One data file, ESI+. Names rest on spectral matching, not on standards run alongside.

MsmsSpectrum(SpectrumId=1, PrecursorMz=317.1346, Charge="1+", mz_values=[70.0654, 72.0810, 84.0445, 84.0810, 86.0966, 102.0550, 114.0916, 116.0708, 117.0741, 120.0811, 129.1026, 130.0502, 142.0866, 148.0607, 149.0637, 159.1129, 173.1287, 201.1239], intensity_values=[0.22, 0.47, 0.30, 0.08, 0.22, 0.62, 0.05, 0.11, 0.03, 0.10, 0.24, 0.58, 0.64, 1.00, 0.03, 0.10, 0.26, 0.08], annotation=["C4H8N+", "C4H10N+", "C4H6NO+", "C5H10N+", "C5H12N+", "C4H8NO2+", "C6H12NO+", "C5H10NO2+", "", "C8H10N+ (loss of C5H11NO7)", "C6H13N2O+ (loss of C7H8O6)", "C5H8NO3+ (loss of C8H13NO4)", "C7H12NO2+ (loss of C6H9NO5)", "C5H10NO4+ (loss of C8H11NO3)", "", "C7H15N2O2+ (loss of C6H6O5)", "C8H17N2O2+ (loss of C5H4O5)", "C9H17N2O3+ (loss of C4H4O4)"])
Result: Ion C13H21N2O7+, likely [M+H]+ of C13H20N2O7; structure open. Class: Carboxylic acids and derivatives. Confidence 0.94. tR 174 s.
Candidates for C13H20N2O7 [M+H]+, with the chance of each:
  CC(=O)C(=O)NC(C(=O)NC(CCC(=O)O)C(=O)O)C(C)C (in silico), p=0.12
  other, p=0.88

MsmsSpectrum(SpectrumId=2, PrecursorMz=441.2348, Charge="1+", mz_values=[70.0654, 71.0688, 72.0811, 84.0445, 84.0809, 86.0966, 110.0715, 116.0709, 129.1027, 169.1338, 170.1371, 197.1292, 227.1027, 228.1060, 245.1134, 326.1712, 333.0531, 441.2345], intensity_values=[1.00, 0.04, 0.08, 0.10, 0.07, 0.10, 0.08, 0.22, 0.06, 0.57, 0.05, 0.24, 0.44, 0.05, 0.05, 0.19, 0.05, 0.06], annotation=["C4H8N+", "", "C4H10N+", "C4H6NO+", "C5H10N+", "C5H12N+", "C5H8N3+", "C5H10NO2+", "C6H13N2O+", "C9H17N2O+", "", "C10H17N2O2+", "C10H15N2O4+", "", "C10H17N2O5+ (loss of C10H16N2O2)", "C15H24N3O5+ (loss of C5H9NO2)", "", "C20H33N4O7+ (precursor)"])
Result: Ion C20H33N4O7+, likely [M+H]+ of C20H32N4O7; structure open. Confidence 0.97. tR 175 s.
Candidates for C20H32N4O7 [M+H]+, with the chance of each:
  CC(C)C(NC(=O)C1CCCN1)C(=O)NC(CCC(=O)O)C(=O)N1CCCC1C(=O)O (in silico), p=0.22
  other, p=0.78

MsmsSpectrum(SpectrumId=3, PrecursorMz=606.2618, Charge="1+", mz_values=[70.0654, 74.0603, 84.0445, 86.0965, 102.0551, 132.1023, 140.0712, 147.0768, 168.0659, 181.0609, 197.1289, 203.1033, 217.0820, 231.0977, 243.1343, 244.1292, 245.0770, 346.1248], intensity_values=[0.33, 0.60, 0.38, 0.26, 0.34, 0.18, 0.43, 0.22, 0.22, 0.31, 0.24, 1.00, 0.63, 0.68, 0.27, 0.71, 1.00, 0.38], annotation=["C4H8N+", "C3H8NO+", "C4H6NO+", "C5H12N+", "C4H8NO2+", "C6H14NO2+", "C7H10NO2+", "C5H11N2O3+", "C8H10NO3+", "C8H9N2O3+", "C10H17N2O2+", "C8H15N2O4+", "C8H13N2O5+", "C9H15N2O5+", "C11H19N2O4+", "C10H18N3O4+", "C9H13N2O6+", "C13H20N3O8+"])
Result: Ion C24H40N5O13+, likely [M+H]+ of C24H39N5O13; structure open. Confidence 0.95. tR 177 s.
Candidates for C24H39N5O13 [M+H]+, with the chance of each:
  CCC(C)C(NC(=O)C(CCC(=O)O)NC(=O)C(CC(=O)O)NC(=O)C(CCC(=O)O)NC(=O)C(N)C(C)O)C(=O)O (in silico), p=0.06
  CC(C)CC(NC(=O)C(CCC(=O)O)NC(=O)C(CC(=O)O)NC(=O)C(CCC(=O)O)NC(=O)C(N)C(C)O)C(=O)O (in silico), p=0.04
  other, p=0.90

MsmsSpectrum(SpectrumId=4, PrecursorMz=211.1446, Charge="1+", mz_values=[69.0702, 70.0655, 84.9599, 86.0965, 87.0999, 88.9527, 89.0600, 110.0715, 130.0869, 147.0310, 156.0770, 158.0133, 159.0653, 169.0973, 171.1129, 183.1498, 195.0772, 211.1445], intensity_values=[0.10, 0.49, 0.03, 1.00, 0.03, 0.10, 0.03, 0.45, 0.08, 0.03, 0.05, 0.03, 0.03, 0.03, 0.13, 0.11, 0.05, 0.37], annotation=["C5H9+ (loss of C6H10N2O2)", "C4H8N+ (loss of C7H11NO2)", "", "C5H12N+ (loss of C6H7NO2)", "", "", "", "", "C6H12NO2+ (loss of C5H7N)", "", "", "", "", "", "C8H15N2O2+ (loss of C3H4)", "C10H19N2O+ (loss of CO)", "", "C11H19N2O2+ (precursor)"])
Result: Ion formula C11H19N2O2+; adduct and structure open. Confidence 0.97. tR 182 s.
Candidates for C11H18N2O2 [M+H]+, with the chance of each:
  Cyclo(proline-leucine), CC(C)CC1NC(=O)C2CCCN2C1=O, p=0.26
  other, p=0.74

MsmsSpectrum(SpectrumId=5, PrecursorMz=455.2140, Charge="1+", mz_values=[70.0654, 71.0687, 84.0445, 169.1337, 195.0770, 215.1391, 216.1427, 241.0820], intensity_values=[0.75, 0.03, 0.09, 0.06, 0.03, 1.00, 0.11, 0.02], annotation=["C4H8N+", "", "C4H6NO+", "C9H17N2O+", "", "C10H19N2O3+", "", ""])
Result: Ion formula C20H31N4O8+; adduct and structure open. Confidence 0.96. tR 184 s.

MsmsSpectrum(SpectrumId=6, PrecursorMz=229.1007, Charge="1+", mz_values=[70.0654, 125.0713, 153.1025, 181.0975, 182.1011, 229.1006], intensity_values=[0.10, 0.19, 0.09, 1.00, 0.10, 0.21], annotation=["C4H8N+ (loss of C6H9NO2S)", "C6H9N2O+ (loss of C4H8OS)", "C8H13N2O+ (loss of C2H4OS)", "C9H13N2O2+ (loss of CH4S)", "", "C10H17N2O2S+ (precursor)"])
Result: Ion formula C10H17N2O2S+; adduct and structure open. Confidence 1.00. tR 186 s.

MsmsSpectrum(SpectrumId=7, PrecursorMz=417.2347, Charge="1+", mz_values=[69.0702, 70.0655, 72.0811, 86.0965, 87.0999, 102.0551, 124.0397, 141.0663, 159.0765, 187.0718, 231.1704, 232.1740, 272.1608, 300.1556], intensity_values=[0.02, 0.04, 0.03, 1.00, 0.05, 0.03, 0.02, 0.10, 0.14, 0.21, 0.20, 0.02, 0.03, 0.07], annotation=["", "", "", "C5H12N+", "", "", "", "C6H9N2O2+", "C6H11N2O3+", "C7H11N2O4+", "C11H23N2O3+ (loss of C7H10N2O4)", "", "", "C13H22N3O5+ (loss of C5H11NO2)"])
Result: Ion C18H33N4O7+, likely [M+H]+ of C18H32N4O7; structure open. Confidence 0.96. tR 186 s.

MsmsSpectrum(SpectrumId=8, PrecursorMz=391.1978, Charge="1+", mz_values=[70.0654, 72.0810, 84.0445, 84.0809, 86.0965, 102.0551, 116.0708, 120.0810, 129.1026, 130.0503, 147.0768, 148.0608, 166.0865, 217.1335, 244.1294, 245.1134, 245.1282], intensity_values=[1.00, 0.07, 0.06, 0.04, 0.19, 0.04, 0.10, 0.30, 0.04, 0.02, 0.05, 0.06, 0.05, 0.14, 0.11, 0.64, 0.09], annotation=["C4H8N+", "C4H10N+", "C4H6NO+", "", "C5H12N+", "C4H8NO2+", "C5H10NO2+", "C8H10N+", "", "", "C5H11N2O3+", "C5H10NO4+", "C9H12NO2+", "C13H17N2O+ (loss of C6H10N2O4)", "C10H18N3O4+ (loss of C9H9NO)", "C10H17N2O5+ (loss of C9H10N2)", "C14H17N2O2+ (loss of C5H10N2O3)"])
Result: Ion C19H27N4O5+, likely [M+H]+ of C19H26N4O5; structure open. Confidence 0.95. tR 187 s.
Candidates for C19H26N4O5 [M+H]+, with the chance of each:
  Pro-Phe-Gln, NC(=O)CCC(NC(=O)C(Cc1ccccc1)NC(=O)C1CCCN1)C(=O)O, p=0.07
  Pro-Gln-Phe, NC(=O)CCC(NC(=O)C1CCCN1)C(=O)NC(Cc1ccccc1)C(=O)O, p=0.06
  other, p=0.87

MsmsSpectrum(SpectrumId=9, PrecursorMz=635.3038, Charge="1+", mz_values=[70.0654, 72.0811, 84.0445, 118.0865, 136.0762, 137.0795, 181.0611, 181.0975, 209.0924, 215.1392, 216.1425, 258.1085, 275.1021, 292.1290, 326.1717, 344.1818, 421.1722, 422.1752], intensity_values=[0.53, 0.15, 0.06, 0.27, 1.00, 0.07, 0.04, 0.47, 0.12, 0.70, 0.09, 0.06, 0.08, 0.35, 0.10, 0.07, 0.17, 0.05], annotation=["C4H8N+", "C4H10N+", "C4H6NO+", "C5H12NO2+", "C8H10NO+", "", "C8H9N2O3+", "C9H13N2O2+", "C10H13N2O3+", "C10H19N2O3+", "", "C10H16N3O5+", "", "C14H18N3O4+", "C15H24N3O5+", "C15H26N3O6+", "C19H25N4O7+", ""])
Result: Ion C29H43N6O10+, likely [M+H]+ of C29H42N6O10; structure open. Class: Carboxylic acids and derivatives. Confidence 0.99. tR 187 s.
Candidates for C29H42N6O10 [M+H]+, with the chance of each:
  CC(C)C(NC(=O)C1CCCN1C(=O)C(CCC(=O)O)NC(=O)C(CCC(N)=O)NC(=O)C(N)Cc1ccc(O)cc1)C(=O)O (in silico), p=0.23
  other, p=0.77

MsmsSpectrum(SpectrumId=10, PrecursorMz=414.2349, Charge="1+", mz_values=[70.0654, 72.0810, 84.0445, 84.0809, 86.0965, 110.0715, 116.0708, 129.1025, 140.0826, 168.0769, 169.0609, 186.0878, 221.1035, 249.0979, 281.1612, 282.1450, 299.1717, 396.2243], intensity_values=[0.60, 0.18, 0.19, 0.14, 1.00, 0.21, 0.87, 0.13, 0.10, 0.36, 0.11, 0.27, 0.11, 0.17, 0.14, 0.25, 0.57, 0.10], annotation=["C4H8N+", "C4H10N+", "C4H6NO+", "C5H10N+", "C5H12N+", "C5H8N3+", "C5H10NO2+", "C6H13N2O+", "C6H10N3O+", "C7H10N3O2+", "C7H9N2O3+", "C7H12N3O3+", "C10H13N4O2+ (loss of C8H19NO4)", "", "C13H21N4O3+ (loss of C5H11NO3)", "C13H20N3O4+ (loss of C5H12N2O2)", "C13H23N4O4+ (loss of C5H9NO2)", "C18H30N5O5+ (loss of H2O)"])
Result: Ion C18H32N5O6+, likely [M+H]+ of C18H31N5O6; structure open. Confidence 0.99. tR 188 s.

MsmsSpectrum(SpectrumId=11, PrecursorMz=560.2930, Charge="1+", mz_values=[70.0654, 74.0603, 86.0965, 140.0710, 168.0657, 199.1084, 203.1033, 217.1184, 218.1219, 231.0977, 232.1015, 330.2024, 344.1815], intensity_values=[0.53, 0.03, 0.15, 0.03, 0.03, 0.04, 0.19, 1.00, 0.10, 0.31, 0.03, 0.04, 0.03], annotation=["C4H8N+", "", "C5H12N+", "", "", "", "C8H15N2O4+", "C9H17N2O4+", "", "C9H15N2O5+", "", "", ""])
Result: Ion C24H42N5O10+, likely [M+H]+ of C24H41N5O10; structure open. Confidence 0.98. tR 188 s.
Candidates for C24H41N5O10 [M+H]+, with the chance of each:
  CCC(C)C(NC(=O)C(CCC(=O)O)NC(=O)C(N)C(C)O)C(=O)N1CCCC1C(=O)NC(C(=O)O)C(C)O (in silico), p=0.20
  other, p=0.80

MsmsSpectrum(SpectrumId=12, PrecursorMz=372.1768, Charge="1+", mz_values=[70.0654, 84.0445, 86.0965, 87.0999, 102.0551, 129.0662, 129.1026, 130.0503, 141.0664, 148.0608, 149.0639, 197.1291, 198.1326, 225.1236], intensity_values=[0.05, 0.34, 0.39, 0.02, 0.37, 0.06, 0.02, 0.35, 0.05, 1.00, 0.06, 0.48, 0.04, 0.10], annotation=["C4H8N+", "C4H6NO+", "C5H12N+", "", "C4H8NO2+", "C5H9N2O2+", "", "C5H8NO3+", "C6H9N2O2+", "C5H10NO4+", "", "C10H17N2O2+ (loss of C6H9NO5)", "", "C11H17N2O3+ (loss of C5H9NO4)"])
Result: Ion C16H26N3O7+, likely [M+H]+ of C16H25N3O7; structure open. Confidence 0.93. tR 188 s.
Candidates, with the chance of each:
  CC(C)CC(NC(=O)C1CCC(=O)N1)C(=O)NC(CCC(=O)O)C(=O)O as [M+H]+ (in silico), p=0.15
  Glu-Leu-Glu, CC(C)CC(NC(=O)C(N)CCC(=O)O)C(=O)NC(CCC(=O)O)C(=O)O as [M+H-H2O]+, p=0.10
  other, p=0.75

MsmsSpectrum(SpectrumId=13, PrecursorMz=346.1977, Charge="1+", mz_values=[55.0547, 70.0654, 72.0811, 73.0844, 84.0810, 86.0965, 110.0716, 129.1029, 132.1024, 143.1182, 156.0771, 169.0974, 187.1082, 201.1240, 212.0920, 215.1028, 229.1184, 247.1290], intensity_values=[0.06, 0.18, 1.00, 0.04, 0.04, 0.36, 0.04, 0.02, 0.18, 0.04, 0.03, 0.18, 0.24, 0.21, 0.04, 0.36, 0.04, 0.27], annotation=["C4H7+", "C4H8N+", "C4H10N+", "", "C5H10N+", "C5H12N+", "C5H8N3+", "", "C6H14NO2+", "C7H15N2O+", "", "C8H13N2O2+ (loss of C7H15NO4)", "C8H15N2O3+ (loss of C7H13NO3)", "C9H17N2O3+ (loss of C6H11NO3)", "C10H14NO4+ (loss of C5H14N2O2)", "C9H15N2O4+ (loss of C6H13NO2)", "C10H17N2O4+ (loss of C5H11NO2)", "C10H19N2O5+ (loss of C5H9NO)"])
Result: Ion C15H28N3O6+, likely [M+H]+ of C15H27N3O6; structure open. Confidence 0.99. tR 190 s.
Candidates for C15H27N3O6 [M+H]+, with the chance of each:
  Val-Asp-Ile, CCC(C)C(NC(=O)C(CC(=O)O)NC(=O)C(N)C(C)C)C(=O)O, p=0.09
  Val-Asp-Leu, CC(C)CC(NC(=O)C(CC(=O)O)NC(=O)C(N)C(C)C)C(=O)O, p=0.07
  other, p=0.84

MsmsSpectrum(SpectrumId=14, PrecursorMz=623.2671, Charge="1+", mz_values=[70.0655, 72.0811, 86.0966, 120.0810, 129.1026, 157.0973, 159.0765, 167.0817, 185.0927, 207.1129, 217.0974, 235.1081, 253.1186, 314.1498, 332.1615, 353.1459, 437.2036, 500.2162], intensity_values=[1.00, 0.03, 0.03, 0.41, 0.04, 0.23, 0.08, 0.29, 0.23, 0.15, 0.03, 0.04, 0.09, 0.11, 0.03, 0.04, 0.26, 0.03], annotation=["C4H8N+", "", "", "C8H10N+", "", "C7H13N2O2+", "C6H11N2O3+", "C8H11N2O2+", "C8H13N2O3+", "C11H15N2O2+", "", "C12H15N2O3+", "C12H17N2O4+", "C17H20N3O3+", "", "", "", ""])
Result: Ion C27H39N6O11+, likely [M+H]+ of C27H38N6O11; structure open. Confidence 0.98. tR 190 s.

MsmsSpectrum(SpectrumId=15, PrecursorMz=231.1130, Charge="1+", mz_values=[72.0811, 86.0965, 91.0273, 102.0552, 130.0655, 132.1024, 132.8584, 146.0605, 154.0654, 158.0966, 159.1000, 167.9639, 167.9772, 168.0811, 188.0712, 192.0528, 214.0866, 231.1128], intensity_values=[0.04, 0.28, 0.02, 0.03, 0.14, 0.04, 0.02, 0.05, 0.04, 1.00, 0.11, 0.03, 0.05, 0.17, 0.33, 0.03, 0.33, 0.25], annotation=["", "", "", "C4H8NO2+ (loss of C9H7N)", "C9H8N+ (loss of C4H7NO2)", "", "", "C9H8NO+ (loss of C4H7NO)", "C11H8N+ (loss of C2H7NO2)", "C11H12N+ (loss of C2H3NO2)", "", "", "", "C12H10N+ (loss of CH5NO2)", "C11H10NO2+ (loss of C2H5N)", "", "C13H12NO2+ (loss of NH3)", "C13H15N2O2+ (precursor)"])
Result: Tentative: Tetrahydroharman-3-carboxylic acid (C13H14N2O2, [M+H]+), CC1NC(C(=O)O)Cc2c1[nH]c1ccccc21, or a close isomer. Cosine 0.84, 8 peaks. tR 190 s.

MsmsSpectrum(SpectrumId=16, PrecursorMz=300.1557, Charge="1+", mz_values=[69.0702, 70.0655, 84.0445, 86.0965, 87.0998, 113.0712, 127.1233, 132.1023, 141.0663, 143.1183, 169.0610, 183.1134, 187.1080, 188.0712, 189.1239, 205.0976, 254.1500], intensity_values=[0.02, 0.25, 0.11, 1.00, 0.05, 0.02, 0.03, 0.31, 0.05, 0.09, 0.08, 0.04, 0.03, 0.03, 0.06, 0.02, 0.05], annotation=["", "C4H8N+", "C4H6NO+", "C5H12N+", "", "", "", "C6H14NO2+ (loss of C7H8N2O3)", "C6H9N2O2+ (loss of C7H13NO3)", "C7H15N2O+ (loss of C6H7NO4)", "C7H9N2O3+ (loss of C6H13NO2)", "C9H15N2O2+ (loss of C4H7NO3)", "", "", "C8H17N2O3+ (loss of C5H5NO2)", "", "C12H20N3O3+ (loss of CH2O2)"])
Result: Ion C13H22N3O5+, likely [M+H]+ of C13H21N3O5; structure open. Confidence 0.75. tR 193 s.
Candidates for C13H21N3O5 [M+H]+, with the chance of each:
  CCC(C)C(NC(=O)CNC(=O)C1CCC(=O)N1)C(=O)O (in silico), p=0.13
  other, p=0.87

MsmsSpectrum(SpectrumId=17, PrecursorMz=360.2136, Charge="1+", mz_values=[69.0702, 70.0654, 72.0811, 84.0445, 84.0809, 86.0965, 87.0999, 116.0709, 118.0865, 183.1136, 183.1498, 197.1293, 201.1243, 215.1391, 229.1183, 243.1340, 247.1109, 247.1286], intensity_values=[0.08, 0.51, 0.14, 0.07, 0.07, 1.00, 0.06, 0.06, 0.07, 0.06, 0.07, 0.08, 0.09, 0.27, 0.15, 0.27, 0.24, 0.11], annotation=["C5H9+", "C4H8N+", "C4H10N+", "C4H6NO+", "C5H10N+", "C5H12N+", "", "C5H10NO2+", "C5H12NO2+", "C9H15N2O2+ (loss of C7H15NO4)", "C10H19N2O+ (loss of C6H11NO5)", "C10H17N2O2+ (loss of C6H13NO4)", "C9H17N2O3+ (loss of C7H13NO3)", "C10H19N2O3+ (loss of C6H11NO3)", "C10H17N2O4+ (loss of C6H13NO2)", "C11H19N2O4+ (loss of C5H11NO2)", "", "C10H19N2O5+ (loss of C6H11NO)"])
Result: Ion C16H30N3O6+, likely [M+H]+ of C16H29N3O6; structure open. Confidence 0.97. tR 194 s.
Candidates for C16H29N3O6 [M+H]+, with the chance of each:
  Ile-Glu-Val, CCC(C)C(N)C(=O)NC(CCC(=O)O)C(=O)NC(C(=O)O)C(C)C, p=0.43
  Leu-Glu-Val, CC(C)CC(N)C(=O)NC(CCC(=O)O)C(=O)NC(C(=O)O)C(C)C, p=0.09
  other, p=0.48

MsmsSpectrum(SpectrumId=18, PrecursorMz=630.3248, Charge="1+", mz_values=[70.0654, 84.0445, 84.0809, 120.0811, 129.1026, 130.0503, 147.0768, 148.0800, 217.1337, 222.1237, 227.1027, 240.1341, 244.1293, 245.1330, 369.1924, 387.2030, 391.1979, 630.3251], intensity_values=[0.47, 0.03, 0.09, 0.09, 0.18, 0.11, 0.50, 0.03, 0.03, 0.05, 0.11, 0.05, 1.00, 0.11, 0.04, 0.03, 0.05, 0.03], annotation=["C4H8N+", "", "C5H10N+", "C8H10N+", "C6H13N2O+", "C5H8NO3+", "C5H11N2O3+", "", "", "C11H16N3O2+", "C10H15N2O4+", "C11H18N3O3+", "C10H18N3O4+", "", "", "", "C19H27N4O5+", "C30H44N7O8+ (precursor)"])
Result: Ion C30H44N7O8+, likely [M+H]+ of C30H43N7O8; structure open. Class: Polypeptides. Confidence 0.99. tR 197 s.
Candidates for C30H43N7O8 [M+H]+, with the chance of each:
  NCCCCC(NC(=O)C1CCC(=O)N1)C(=O)NC(Cc1ccccc1)C(=O)N1CCCC1C(=O)NC(CCC(N)=O)C(=O)O (in silico), p=0.23
  other, p=0.77

MsmsSpectrum(SpectrumId=19, PrecursorMz=724.3153, Charge="1+", mz_values=[70.0655, 74.0603, 120.0811, 141.1026, 157.0973, 167.0817, 169.0974, 171.0768, 185.0926, 189.0877, 207.1133, 217.0821, 235.1079, 253.1185, 288.1190, 314.1500, 437.2035, 438.2068], intensity_values=[1.00, 0.08, 0.46, 0.07, 0.29, 0.26, 0.06, 0.08, 0.32, 0.09, 0.18, 0.32, 0.10, 0.13, 0.07, 0.08, 0.27, 0.07], annotation=["C4H8N+", "C3H8NO+", "C8H10N+", "C7H13N2O+", "C7H13N2O2+", "C8H11N2O2+", "C8H13N2O2+", "C7H11N2O3+", "C8H13N2O3+", "", "C11H15N2O2+", "C8H13N2O5+", "C12H15N2O3+", "C12H17N2O4+", "C11H18N3O6+", "C17H20N3O3+", "", ""])
Result: Ion C31H46N7O13+, likely [M+H]+ of C31H45N7O13; structure open. Class: Polypeptides. Confidence 0.93. tR 199 s.
Candidates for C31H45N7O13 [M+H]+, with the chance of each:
  CC(NC(=O)C(CC(=O)O)NC(=O)C(N)C(C)O)C(=O)N1CCCC1C(=O)NC(CO)C(=O)NC(Cc1ccccc1)C(=O)NC(CO)C(=O)O (in silico), p=0.20
  other, p=0.80

MsmsSpectrum(SpectrumId=20, PrecursorMz=358.1610, Charge="1+", mz_values=[69.0702, 70.0654, 72.0811, 84.0445, 84.0809, 86.0965, 87.0998, 88.0395, 132.1023, 133.1057, 139.0506, 181.0611, 199.0717, 201.1237, 209.0563, 227.0662, 247.1289, 294.1453], intensity_values=[0.03, 0.09, 0.05, 0.12, 0.04, 1.00, 0.04, 0.04, 0.55, 0.03, 0.03, 0.15, 0.06, 0.07, 0.03, 0.09, 0.06, 0.02], annotation=["", "C4H8N+", "C4H10N+", "C4H6NO+", "", "C5H12N+", "", "C3H6NO2+", "C6H14NO2+", "", "", "C8H9N2O3+ (loss of C7H15NO4)", "C8H11N2O4+ (loss of C7H13NO3)", "C9H17N2O3+ (loss of C6H7NO4)", "", "C9H11N2O5+ (loss of C6H13NO2)", "C10H19N2O5+ (loss of C5H5NO2)", ""])
Result: Ion C15H24N3O7+, likely [M+H]+ of C15H23N3O7; structure open. Confidence 0.93. tR 199 s.
Candidates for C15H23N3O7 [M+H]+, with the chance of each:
  CCC(C)C(NC(=O)C(CC(=O)O)NC(=O)C1CCC(=O)N1)C(=O)O (in silico), p=0.14
  other, p=0.86

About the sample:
Species: Staphylococcus aureus
MS platform: Q Exactive
Study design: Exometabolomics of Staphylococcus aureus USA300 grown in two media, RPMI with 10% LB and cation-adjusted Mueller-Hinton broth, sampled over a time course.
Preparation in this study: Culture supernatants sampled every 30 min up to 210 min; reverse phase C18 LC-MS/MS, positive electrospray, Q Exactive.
Time: 210 min
Medium: RPMI + 10% LB
Method: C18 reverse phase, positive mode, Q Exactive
Material: culture supernatant
Project: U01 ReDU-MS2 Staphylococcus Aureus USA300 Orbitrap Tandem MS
